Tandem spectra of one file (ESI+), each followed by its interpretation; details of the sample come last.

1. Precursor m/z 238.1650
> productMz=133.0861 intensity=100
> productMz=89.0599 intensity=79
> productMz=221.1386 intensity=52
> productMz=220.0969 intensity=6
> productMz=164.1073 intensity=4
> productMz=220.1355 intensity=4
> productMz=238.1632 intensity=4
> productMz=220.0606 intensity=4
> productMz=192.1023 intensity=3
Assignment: Ion formula C10H24NO5+; adduct and structure open. Class: Organooxygen compounds. Estimated probability 1.00. Retention 3.2 min.
Assigned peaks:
- 238.1632 C10H24NO5+ (precursor)
- 221.1386 C10H21O5+ loss of NH3
- 133.0861 C6H13O3+
- 89.0599 C4H9O2+

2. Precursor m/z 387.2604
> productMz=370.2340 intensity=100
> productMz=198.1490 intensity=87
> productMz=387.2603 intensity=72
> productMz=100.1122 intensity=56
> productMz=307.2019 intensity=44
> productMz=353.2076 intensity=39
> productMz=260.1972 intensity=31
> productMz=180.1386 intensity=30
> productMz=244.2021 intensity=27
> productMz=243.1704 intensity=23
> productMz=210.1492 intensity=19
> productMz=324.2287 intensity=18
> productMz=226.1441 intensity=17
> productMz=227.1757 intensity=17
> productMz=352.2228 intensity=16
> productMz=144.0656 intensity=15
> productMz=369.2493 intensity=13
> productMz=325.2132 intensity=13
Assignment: C18H35N4O5+; most likely C18H34N4O5 as [M+H]+. No structure assigned. Estimated probability 0.88. Retention 3.2 min.
Assigned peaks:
- 387.2603 C18H35N4O5+ (precursor)
- 370.2340 C18H32N3O5+ loss of NH3
- 369.2493 C18H33N4O4+ loss of H2O
- 352.2228 C18H30N3O4+ loss of H2O + NH3
- 325.2132 C17H29N2O4+ loss of CH6N2O
- 324.2287 C17H30N3O3+ loss of CH5NO2
- 307.2019 C17H27N2O3+ loss of CH8N2O2
- 260.1972 C12H26N3O3+
- 244.2021 C12H26N3O2+
- 243.1704 C12H23N2O3+
- 227.1757 C12H23N2O2+
- 226.1441 C12H20NO3+
- 210.1492 C12H20NO2+
- 198.1490 C11H20NO2+
- 180.1386 C11H18NO+
- 144.0656 C6H10NO3+
- 100.1122 C6H14N+

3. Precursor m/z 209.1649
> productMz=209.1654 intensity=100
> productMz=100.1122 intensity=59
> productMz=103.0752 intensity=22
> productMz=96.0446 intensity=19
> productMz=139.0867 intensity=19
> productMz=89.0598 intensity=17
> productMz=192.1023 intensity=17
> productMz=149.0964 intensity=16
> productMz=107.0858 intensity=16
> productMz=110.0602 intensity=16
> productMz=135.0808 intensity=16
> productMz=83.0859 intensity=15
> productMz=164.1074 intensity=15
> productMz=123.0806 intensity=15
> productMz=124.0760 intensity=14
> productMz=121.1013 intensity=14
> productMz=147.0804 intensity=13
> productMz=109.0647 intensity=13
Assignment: Ion formula C12H21N2O+; adduct and structure open. Estimated probability 0.91. Retention 3.2 min.
Assigned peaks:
- 209.1654 C12H21N2O+ (precursor)
- 164.1074 C10H14NO+ loss of C2H7N
- 149.0964 C10H13O+ loss of C2H8N2
- 139.0867 C7H11N2O+ loss of C5H10
- 135.0808 C9H11O+ loss of C3H10N2
- 124.0760 C7H10NO+ loss of C5H11N
- 123.0806 C8H11O+ loss of C4H10N2
- 121.1013 C9H13+ loss of C3H8N2O
- 110.0602 C6H8NO+ loss of C6H13N
- 109.0647 C7H9O+
- 107.0858 C8H11+
- 100.1122 C6H14N+
- 96.0446 C5H6NO+
- 83.0859 C6H11+

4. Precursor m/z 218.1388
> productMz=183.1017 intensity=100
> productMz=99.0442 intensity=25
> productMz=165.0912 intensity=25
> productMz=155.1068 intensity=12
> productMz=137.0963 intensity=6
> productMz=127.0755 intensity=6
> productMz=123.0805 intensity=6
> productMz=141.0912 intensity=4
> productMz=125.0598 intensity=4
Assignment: Ion formula C10H20NO4+; adduct and structure open. Estimated probability 1.00. Retention 3.2 min.
Assigned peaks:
- 183.1017 C10H15O3+ loss of H2O + NH3
- 165.0912 C10H13O2+ loss of 2 H2O + NH3
- 155.1068 C9H15O2+ loss of CH5NO2
- 141.0912 C8H13O2+ loss of C2H7NO2
- 137.0963 C9H13O+ loss of CH7NO3
- 127.0755 C7H11O2+ loss of C3H9NO2
- 123.0805 C8H11O+ loss of C2H9NO3
- 99.0442 C5H7O2+

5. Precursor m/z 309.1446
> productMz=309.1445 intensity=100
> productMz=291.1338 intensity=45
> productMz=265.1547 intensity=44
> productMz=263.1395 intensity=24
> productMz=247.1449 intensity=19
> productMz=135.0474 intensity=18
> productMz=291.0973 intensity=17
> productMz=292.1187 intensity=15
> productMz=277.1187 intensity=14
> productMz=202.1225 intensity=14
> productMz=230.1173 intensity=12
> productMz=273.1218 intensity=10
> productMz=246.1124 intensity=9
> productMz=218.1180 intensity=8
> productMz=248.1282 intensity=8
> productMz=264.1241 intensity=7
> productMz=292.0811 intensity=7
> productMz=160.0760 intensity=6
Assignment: Ion formula C15H21N2O5+; adduct and structure open. Estimated probability 1.00. Retention 3.2 min.
Assigned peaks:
- 309.1445 C15H21N2O5+ (precursor)
- 292.1187 C15H18NO5+ loss of NH3
- 291.1338 C15H19N2O4+ loss of H2O
- 277.1187 C14H17N2O4+ loss of CH4O
- 265.1547 C14H21N2O3+ loss of CO2
- 264.1241 C14H18NO4+ loss of CH3NO
- 263.1395 C14H19N2O3+ loss of CH2O2
- 248.1282 C14H18NO3+ loss of CH3NO2
- 247.1449 C14H19N2O2+ loss of CH2O3
- 246.1124 C14H16NO3+ loss of CH5NO2
- 230.1173 C14H16NO2+ loss of CH5NO3
- 218.1180 C13H16NO2+ loss of C2H5NO3
- 202.1225 C13H16NO+
- 160.0760 C10H10NO+

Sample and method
Source given for the study: environmental samples
Mass spectrometer: Q Exactive
Setting: coral reef
Material: reef water dissolved organic matter
Dataset: Moorea2021 Diel PearlJam Recharge
